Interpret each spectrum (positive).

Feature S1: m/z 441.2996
    69.0702  100 "C5H9+"
    83.0857  39 "C6H11+"
    81.0701  34 "C6H9+"
    441.3019  32 "C28H41O4+ (precursor)"
    423.2914  24
    317.1743  22 "C19H25O4+"
    95.0855  22 "C7H11+"
    107.0856  21 "C8H11+"
    93.0699  21 "C7H9+"
    57.0704  18 "C4H9+"
    367.2267  17 "C24H31O3+"
    121.1014  16
    339.2324  16 "C23H31O2+"
    67.0546  15 "C5H7+"
    227.1428  15 "C16H19O+"
    145.1011  15
    299.1646  14 "C19H23O3+"
    157.1013  14 "C12H13+"
    105.0698  14 "C8H9+"
    161.1324  13 "C12H17+"
    199.1115  13 "C14H15O+"
    131.0857  13
    109.1012  13 "C8H13+"
    55.0548  13 "C4H7+"
    81.0336  13 "C5H5O+"
    133.1012  13
    183.1165  13 "C14H15+"
    119.0856  12 "C9H11+"
Assignment: Ion formula C28H41O4+; adduct and structure open. (p = 0.99). Elutes at 6.8 min.

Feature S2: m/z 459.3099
    69.0702  100 "C5H9+"
    81.0701  53 "C6H9+"
    95.0856  51 "C7H11+"
    67.0546  47 "C5H7+"
    93.0699  44 "C7H9+"
    441.3058  43
    145.1011  42
    81.0337  41 "C5H5O+"
    105.0699  40 "C8H9+"
    119.0856  40 "C9H11+"
    339.2322  39 "C23H31O2+"
    131.0855  38
    107.0855  33 "C8H11+"
    133.1012  31
    83.0857  31 "C6H11+"
    159.1168  31 "C12H15+"
    317.1749  30 "C19H25O4+"
    367.2267  27
    109.1012  27 "C8H13+"
    121.1011  26
    143.0854  26 "C11H11+"
    57.0340  25 "C3H5O+"
    79.0545  25 "C6H7+"
    157.1012  25 "C12H13+"
    117.0697  25 "C9H9+"
    91.0543  24 "C7H7+"
    103.0388  24 "C4H7O3+"
    171.1165  24 "C13H15+"
Assignment: Tentative composition C28H43O5+. (p = 0.62). Elutes at 6.8 min.

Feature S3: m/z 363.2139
    93.0699  100 "C7H9+"
    81.0700  95 "C6H9+"
    67.0546  91 "C5H7+"
    95.0855  87 "C7H11+"
    79.0544  73 "C6H7+"
    107.0856  55 "C8H11+"
    121.1012  52
    109.1012  39 "C8H13+"
    69.0702  35 "C5H9+"
    135.1167  32
    57.0340  28 "C3H5O+"
    91.0542  26 "C7H7+"
    55.0548  26 "C4H7+"
    119.0856  26 "C9H11+"
    105.0699  26 "C8H9+"
    133.1012  23
    363.2139  21 "C19H32NaO5+ (precursor)"
    131.0855  18
    83.0857  17 "C6H11+"
    147.1169  15
    149.1326  15 "C11H17+"
    145.1011  14
    159.1165  12 "C12H15+"
    161.1327  11 "C12H17+"
    173.1325  10 "C13H17+"
    97.1012  10 "C7H13+"
    117.0699  9 "C9H9+"
    277.2169  9 "C18H29O2+"
Assignment: Tentative composition C19H32NaO5+. (p = 0.54). Elutes at 6.8 min.

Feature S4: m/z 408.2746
    206.1540  100 "C13H20NO+"
    260.1646  99 "C16H22NO2+"
    292.1907  68 "C17H26NO3+"
    71.0858  52 "C5H11+"
    408.2746  41 "C23H38NO5+ (precursor)"
    125.0961  38 "C8H13O+"
    278.1754  35 "C16H24NO3+"
    148.0756  32 "C9H10NO+"
    99.0805  30 "C6H11O+"
    97.1012  29 "C7H13+"
    376.2484  25 "C22H34NO4+"
    310.2013  24 "C17H28NO4+"
    203.1277  14 "C10H19O4+"
    107.0855  12 "C8H11+"
    358.2377  12 "C22H32NO3+"
    224.1645  11 "C13H22NO2+"
    135.0803  11 "C9H11O+"
    136.0759  9 "C8H10NO+"
    153.0908  8 "C9H13O2+"
    55.0547  7 "C4H7+"
    83.0856  7 "C6H11+"
    232.1333  6 "C14H18NO2+"
    81.0702  6 "C6H9+"
    79.0545  5 "C6H7+"
    67.0544  4 "C5H7+"
    93.0696  4
    69.0700  4
Assignment: Ion formula C23H38NO5+; adduct and structure open. (p = 1.00). Elutes at 6.9 min.

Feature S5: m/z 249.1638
    249.1640  100 "C19H21+ (precursor)"
    207.1168  54 "C16H15+"
    95.0855  12 "C7H11+"
    81.0700  12 "C6H9+"
    67.0546  9 "C5H7+"
    107.0855  8 "C8H11+"
    93.0700  8 "C7H9+"
    121.1012  8
    193.1014  7 "C15H13+"
    109.1013  7 "C8H13+"
    234.1405  7 "C18H18+•"
    133.1015  6
    119.0856  6 "C9H11+"
    135.1170  5
    231.2109  5
    79.0543  5 "C6H7+"
    137.0598  5
    105.0697  5 "C8H9+"
    69.0703  5 "C5H9+"
    137.0963  4
    175.1484  4
    157.1013  3 "C12H13+"
    147.1169  3
    123.1169  3 "C9H15+"
    83.0859  3 "C6H11+"
    219.1169  3 "C17H15+"
    55.0548  3 "C4H7+"
    91.0542  3 "C7H7+"
Assignment: Ion formula C19H21+; adduct and structure open. (p = 0.98). Elutes at 6.9 min.

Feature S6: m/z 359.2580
    359.2589  100 "C23H35O3+ (precursor)"
    67.0546  69 "C5H7+"
    91.0542  67 "C7H7+"
    81.0700  64 "C6H9+"
    93.0698  63 "C7H9+"
    129.0545  62 "C6H9O3+"
    79.0544  58 "C6H7+"
    95.0855  54 "C7H11+"
    131.0855  48
    105.0699  48 "C8H9+"
    119.0856  46 "C9H11+"
    267.2107  38 "C20H27+"
    107.0856  36 "C8H11+"
    145.1011  34
    117.0698  34 "C9H9+"
    133.1011  34
    57.0340  29 "C3H5O+"
    121.1012  28
    159.1168  27 "C12H15+"
    201.1636  23 "C15H21+"
    187.1482  22 "C14H19+"
    173.1322  22 "C13H17+"
    243.2104  19 "C18H27+"
    69.0701  19 "C5H9+"
    109.1011  18 "C8H13+"
    129.0692  17 "C10H9+"
    147.1168  17
    185.1324  17 "C14H17+"
Assignment: Ion formula C23H35O3+; adduct and structure open. (p = 1.00). Elutes at 7.0 min.

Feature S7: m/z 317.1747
    317.1747  100 "C19H25O4+ (precursor)"
    271.1692  45 "C18H23O2+"
    225.1637  27 "C17H21+"
    243.1743  19 "C17H23O+"
    253.1586  16 "C18H21O+"
    175.1117  14 "C12H15O+"
    203.1064  9 "C13H15O2+"
    93.0699  9 "C7H9+"
    161.0960  9 "C11H13O+"
    133.1011  7
    131.0855  6
    217.1223  5 "C14H17O2+"
    105.0699  5 "C8H9+"
    107.0855  5 "C8H11+"
    95.0855  5 "C7H11+"
    227.1795  5 "C17H23+"
    145.1011  5
    159.1168  5 "C12H15+"
    177.0910  4 "C11H13O2+"
    183.1165  4 "C14H15+"
    159.0805  4 "C11H11O+"
    147.1170  4
    171.1167  4 "C13H15+"
    185.1324  4 "C14H17+"
    81.0700  3 "C6H9+"
    299.1642  3 "C19H23O3+"
    199.1476  3 "C15H19+"
    169.1009  3 "C13H13+"
Assignment: C19H25O4+; most likely C19H24O4 as [M+H]+. No structure assigned. (p = 0.95). Elutes at 7.0 min.
Chance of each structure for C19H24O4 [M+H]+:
  21% CC1=CC23CC1CCC2C12CCCC(C)(C(=O)O1)C2C3C(=O)O
  4% C=C1CC2(C=O)CC1CCC2C1CCCC2(C)C(=O)OC(=O)C12
  4% C=C1CC23CC1CCC2C1CCC(O)C2(C)C(=O)OC(=O)C3C12
  71% none of these

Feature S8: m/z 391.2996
    391.2992  100 "C28H39O+ (precursor)"
    69.0702  47 "C5H9+"
    183.1168  28 "C14H15+"
    211.1480  25 "C16H19+"
    83.0857  17 "C6H11+"
    157.1011  11 "C12H13+"
    373.2885  10 "C28H37+"
    95.0855  10 "C7H11+"
    107.0855  9 "C8H11+"
    247.1479  9 "C19H19+"
    81.0700  9 "C6H9+"
    57.0704  9 "C4H9+"
    213.1636  9 "C16H21+"
    249.1636  8 "C19H21+"
    209.1326  8 "C16H17+"
    221.1325  7 "C17H17+"
    265.1586  7 "C19H21O+"
    93.0699  7 "C7H9+"
    109.1012  6 "C8H13+"
    55.0547  6 "C4H7+"
    223.1481  6 "C17H19+"
    197.1323  6 "C15H17+"
    195.1166  5 "C15H15+"
    169.1011  5 "C13H13+"
    121.1012  5
    267.1748  5 "C19H23O+"
    248.1562  5 "C19H20+•"
    321.2209  5 "C23H29O+"
Assignment: Ion formula C28H39O+; adduct and structure open. (p = 0.92). Elutes at 7.0 min.

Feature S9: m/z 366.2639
    366.2647  100 "C21H36NO4+ (precursor)"
    307.2273  46 "C19H31O3+"
    140.1433  26 "C9H18N+"
    306.2425  25 "C19H32NO2+"
    292.2270  24 "C18H30NO2+"
    324.2531  22 "C19H34NO3+"
    154.1226  19 "C9H16NO+"
    125.0961  19 "C8H13O+"
    275.2006  18 "C18H27O2+"
    97.1012  14 "C7H13+"
    81.0700  12 "C6H9+"
    107.0855  11 "C8H11+"
    163.1117  10 "C11H15O+"
    55.0547  10 "C4H7+"
    95.0491  10 "C6H7O+"
    67.0546  9 "C5H7+"
    182.1539  9 "C11H20NO+"
    83.0857  9 "C6H11+"
    274.2166  9 "C18H28NO+"
    334.2378  8 "C20H32NO3+"
    95.0856  8 "C7H11+"
    307.2626  8 "C20H35O2+"
    93.0699  7 "C7H9+"
    165.1271  6 "C11H17O+"
    69.0702  6 "C5H9+"
    264.2323  5 "C17H30NO+"
    135.1167  5
    135.0802  5 "C9H11O+"
Assignment: Ion formula C21H36NO4+; adduct and structure open. (p = 0.99). Elutes at 7.0 min.

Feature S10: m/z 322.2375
    192.1382  100 "C12H18NO+"
    290.2114  75 "C18H28NO2+"
    164.1070  60 "C10H14NO+"
    71.0858  48 "C5H11+"
    322.2385  47 "C19H32NO3+ (precursor)"
    125.0961  45 "C8H13O+"
    99.0805  35 "C6H11O+"
    97.1012  27 "C7H13+"
    203.1278  27
    107.0855  23 "C8H11+"
    135.0805  15 "C9H11O+"
    153.0908  15 "C9H13O2+"
    67.0546  10 "C5H7+"
    79.0544  10 "C6H7+"
    138.1275  9 "C9H16N+"
    224.1649  9 "C13H22NO2+"
    81.0701  7 "C6H9+"
    55.0548  7 "C4H7+"
    262.2173  7 "C17H28NO+"
    109.1013  6 "C8H13+"
    83.0857  6 "C6H11+"
    93.0697  5 "C7H9+"
    157.1225  4
    80.0496  4
    176.1435  3
    272.2011  3
    244.2060  3
    171.1017  3
Assignment: C19H32NO3+; most likely C19H31NO3 as [M+H]+. No structure assigned. Class: Organooxygen compounds. (p = 0.99). Elutes at 7.0 min.

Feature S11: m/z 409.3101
    69.0702  100 "C5H9+"
    409.3103  76 "C28H41O2+ (precursor)"
    83.0857  37 "C6H11+"
    391.2992  35 "C28H39O+"
    381.3157  33 "C27H41O+"
    81.0701  21 "C6H9+"
    363.3051  19 "C27H39+"
    95.0856  18 "C7H11+"
    57.0703  17 "C4H9+"
    145.1011  17
    267.1745  17 "C19H23O+"
    107.0855  16 "C8H11+"
    133.1011  15
    197.1329  15 "C15H17+"
    159.1171  14 "C12H15+"
    183.1171  13 "C14H15+"
    157.1010  13 "C12H13+"
    209.1322  12 "C16H17+"
    223.1485  12 "C17H19+"
    93.0700  12 "C7H9+"
    237.1637  12 "C18H21+"
    199.1487  12 "C15H19+"
    121.1012  12
    147.1164  11
    105.0699  11 "C8H9+"
    131.0857  11
    285.1841  10 "C19H25O2+"
    373.2881  10 "C28H37+"
Assignment: Tentative composition C28H41O2+. (p = 0.81). Elutes at 7.0 min.

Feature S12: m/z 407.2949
    407.2941  100 "C28H39O2+ (precursor)"
    69.0703  46 "C5H9+"
    389.2833  31 "C28H37O+"
    83.0856  22 "C6H11+"
    95.0856  20 "C7H11+"
    107.0857  19 "C8H11+"
    81.0701  19 "C6H9+"
    361.2900  15
    183.1173  13 "C14H15+"
    209.1326  12 "C16H17+"
    163.1481  12 "C12H19+"
    157.1013  11 "C12H13+"
    121.1011  11
    109.1014  11 "C8H13+"
    173.0963  11 "C12H13O+"
    145.1012  10
    119.0855  10 "C9H11+"
    57.0703  10 "C4H9+"
    239.1431  9 "C17H19O+"
    93.0698  9 "C7H9+"
    283.1693  8 "C19H23O2+"
    133.1012  8
    379.2986  8 "C27H39O+"
    199.1483  8 "C15H19+"
    195.1167  8 "C15H15+"
    135.1169  8
    197.1321  8 "C15H17+"
    55.0547  8 "C4H7+"
Assignment: Tentative composition C28H39O2+. (p = 0.74). Elutes at 7.0 min.

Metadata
Source given for the study: environmental samples
Instrument: Q Exactive
Study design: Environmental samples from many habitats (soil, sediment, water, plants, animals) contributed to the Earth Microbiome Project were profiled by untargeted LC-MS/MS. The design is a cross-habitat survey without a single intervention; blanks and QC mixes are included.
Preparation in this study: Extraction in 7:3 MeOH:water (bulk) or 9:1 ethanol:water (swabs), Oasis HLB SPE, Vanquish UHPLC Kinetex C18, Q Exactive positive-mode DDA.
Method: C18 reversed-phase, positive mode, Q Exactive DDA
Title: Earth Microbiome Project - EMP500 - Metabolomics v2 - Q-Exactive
